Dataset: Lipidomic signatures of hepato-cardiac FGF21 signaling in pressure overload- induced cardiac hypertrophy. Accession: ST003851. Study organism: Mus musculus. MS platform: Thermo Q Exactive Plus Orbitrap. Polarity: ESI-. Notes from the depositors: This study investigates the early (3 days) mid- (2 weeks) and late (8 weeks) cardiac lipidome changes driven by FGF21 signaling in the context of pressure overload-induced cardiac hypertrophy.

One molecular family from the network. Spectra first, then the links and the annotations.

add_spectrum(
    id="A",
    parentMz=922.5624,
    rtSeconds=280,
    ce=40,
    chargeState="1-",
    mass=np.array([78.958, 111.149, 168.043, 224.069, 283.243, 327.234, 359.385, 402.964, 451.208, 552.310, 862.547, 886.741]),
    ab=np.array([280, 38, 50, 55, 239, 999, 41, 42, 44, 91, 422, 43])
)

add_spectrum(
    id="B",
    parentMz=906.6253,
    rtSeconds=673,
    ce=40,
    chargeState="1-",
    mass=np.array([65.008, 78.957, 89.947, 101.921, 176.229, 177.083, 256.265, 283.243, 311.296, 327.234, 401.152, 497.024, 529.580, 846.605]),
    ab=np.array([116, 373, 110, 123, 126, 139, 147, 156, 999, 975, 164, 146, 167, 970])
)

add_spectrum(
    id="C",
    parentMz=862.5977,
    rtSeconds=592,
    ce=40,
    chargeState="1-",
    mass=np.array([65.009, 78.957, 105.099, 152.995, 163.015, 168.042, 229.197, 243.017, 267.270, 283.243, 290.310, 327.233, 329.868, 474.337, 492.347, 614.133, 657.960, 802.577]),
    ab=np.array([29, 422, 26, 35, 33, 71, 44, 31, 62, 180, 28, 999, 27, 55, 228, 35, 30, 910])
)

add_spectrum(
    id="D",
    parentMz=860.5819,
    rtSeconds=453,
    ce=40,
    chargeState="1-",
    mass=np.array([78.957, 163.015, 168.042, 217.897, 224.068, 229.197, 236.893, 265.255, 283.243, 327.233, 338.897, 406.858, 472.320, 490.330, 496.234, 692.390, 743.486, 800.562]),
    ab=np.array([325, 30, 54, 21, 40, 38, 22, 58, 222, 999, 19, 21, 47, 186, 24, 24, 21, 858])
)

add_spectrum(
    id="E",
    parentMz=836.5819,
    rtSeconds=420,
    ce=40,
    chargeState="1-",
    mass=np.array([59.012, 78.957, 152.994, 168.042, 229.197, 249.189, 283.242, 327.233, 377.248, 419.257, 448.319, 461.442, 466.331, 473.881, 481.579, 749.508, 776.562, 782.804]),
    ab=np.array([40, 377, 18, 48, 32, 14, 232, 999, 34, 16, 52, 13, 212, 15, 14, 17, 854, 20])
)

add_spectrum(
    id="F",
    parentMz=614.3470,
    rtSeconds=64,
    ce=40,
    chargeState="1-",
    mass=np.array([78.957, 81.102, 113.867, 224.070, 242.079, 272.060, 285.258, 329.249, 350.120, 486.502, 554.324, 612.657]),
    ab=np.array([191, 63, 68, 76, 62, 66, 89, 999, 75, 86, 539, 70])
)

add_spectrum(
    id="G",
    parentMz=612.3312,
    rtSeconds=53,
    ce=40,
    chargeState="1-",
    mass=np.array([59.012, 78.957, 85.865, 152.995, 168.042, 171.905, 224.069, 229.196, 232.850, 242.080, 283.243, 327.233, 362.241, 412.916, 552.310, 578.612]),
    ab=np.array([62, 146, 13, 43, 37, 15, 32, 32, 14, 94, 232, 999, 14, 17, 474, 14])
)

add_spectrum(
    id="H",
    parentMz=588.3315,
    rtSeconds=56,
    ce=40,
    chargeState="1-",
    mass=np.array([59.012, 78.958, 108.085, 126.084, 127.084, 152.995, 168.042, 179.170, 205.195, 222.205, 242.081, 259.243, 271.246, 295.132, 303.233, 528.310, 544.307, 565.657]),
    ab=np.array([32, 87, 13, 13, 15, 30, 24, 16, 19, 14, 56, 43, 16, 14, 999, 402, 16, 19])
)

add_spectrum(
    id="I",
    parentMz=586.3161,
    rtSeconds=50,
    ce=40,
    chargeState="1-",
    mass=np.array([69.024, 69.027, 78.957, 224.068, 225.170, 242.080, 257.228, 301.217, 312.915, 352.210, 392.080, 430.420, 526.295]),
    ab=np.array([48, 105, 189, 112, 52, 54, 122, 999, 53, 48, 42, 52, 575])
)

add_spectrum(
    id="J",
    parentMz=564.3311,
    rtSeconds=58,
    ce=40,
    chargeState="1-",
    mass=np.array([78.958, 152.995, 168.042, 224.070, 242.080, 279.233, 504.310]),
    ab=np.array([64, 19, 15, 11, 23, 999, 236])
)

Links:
C = D +H2 (2.016)
D = E +C2 (24.000)
D = G +C18H32 (248.251)
B = C +C2H4O (44.028)
G = H +C2 (24.000)
A = G +C22H30O (310.231)
G = I +C2H2 (26.015)
F = G +H2 (2.016)
H = J +C2 (24.000)

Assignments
D: Lipid PC O-40:8 (C48H82NO7P, [M+HCOO]-); chains and positions are not fixed.
C: Main product ions: 492.347 C32H46NO3-, 327.233 C22H31O2-, 283.243 C21H31-, 168.042 C4H11NO4P-. Likely formula C48H84NO7P ([M+HCOO]-, ion C49H85NO9P-). Class: Glycerophospholipids. Estimated probability 0.96.
E: Lipid PC O-38:6 (C46H82NO7P, [M+HCOO]-); chains and positions are not fixed. Estimated probability 0.94.
G: Level 3: LPC 22:6 | C30H50NO7P | [M+HCOO]-. The chain is known only by its carbons and double bonds.
B: PC 20:0_22:6, C50H88NO8P, [M+HCOO]-; phosphatidylcholine by its class-specific fragments.
H: [M+HCOO]- of LPC 20:4, C28H50NO7P (rule-based lipid annotation). The chain is known only by its carbons and double bonds.
A: Lipid PC 44:12 (C52H80NO8P, [M+HCOO]-); chains and positions are not fixed.
I: lysophosphatidylcholine; LPC 20:5; C28H48NO7P; [M+HCOO]-. Double-bond position and branching are not determined.
F: LPC 22:5, C30H52NO7P, [M+HCOO]-; lysophosphatidylcholine by its class-specific fragments.
J: [M+HCOO]- of LPC 18:2, C26H50NO7P (rule-based lipid annotation). Double-bond position and branching are not determined.
